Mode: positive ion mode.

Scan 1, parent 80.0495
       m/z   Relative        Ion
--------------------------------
   50.0150        118   C4H2+•
   53.0385        248    C4H5+
   61.9226         61
   77.0135         72
   80.0495        999 C5H6N+ precursor
Best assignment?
The ion is C5H6N+. Observed at 660 s.

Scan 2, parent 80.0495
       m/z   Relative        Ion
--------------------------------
   51.0228        128    C4H3+
   53.0385        200    C4H5+
   61.9237         62
   80.0496        999 C5H6N+ precursor
What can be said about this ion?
The ion is C5H6N+. Observed at 697 s.

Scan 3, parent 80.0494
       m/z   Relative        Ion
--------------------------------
   50.0149        101   C4H2+•
   51.0227         73    C4H3+
   53.0385        251    C4H5+
   62.9839         59
   70.0132         56
   80.0495        999 C5H6N+ precursor
What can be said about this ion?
The ion is C5H6N+. Observed at 672 s.

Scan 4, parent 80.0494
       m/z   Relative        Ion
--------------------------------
   50.0150         78   C4H2+•
   51.0228         77    C4H3+
   53.0385        262    C4H5+
   77.0135         61
   80.0495        999 C5H6N+ precursor
What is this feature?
The ion is C5H6N+. Observed at 664 s.

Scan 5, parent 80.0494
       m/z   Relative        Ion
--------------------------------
   50.0150        158   C4H2+•
   51.0014         61
   53.0385        308    C4H5+
   65.0838         60
   71.9795         58
   73.9622         65
   80.0495        999 C5H6N+ precursor
What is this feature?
The ion is C5H6N+. Observed at 675 s.

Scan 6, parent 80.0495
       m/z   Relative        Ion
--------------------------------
   50.0150        104   C4H2+•
   51.0228        103    C4H3+
   53.0385        262    C4H5+
   56.0762         59
   59.9315         70
   67.0047         69
   77.0041         65
   80.0496        999 C5H6N+ precursor
Annotation?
The ion is C5H6N+. Observed at 692 s.

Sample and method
Sample origin: Homo sapiens
MS platform: Q Exactive GC Orbitrap GC-MS/MS
Preparation in this study: Plasma extracted and derivatized for GC; analysed on Q Exactive GC Orbitrap with EI, PCI and NCI.
Sample metadata: material: pooled plasma (NIST SRM 1950)
Title: HRGC-EI-MS HRGC-PCI-MS HRGC-NCI-MS oF NIST SRM 1950 Human Plasma
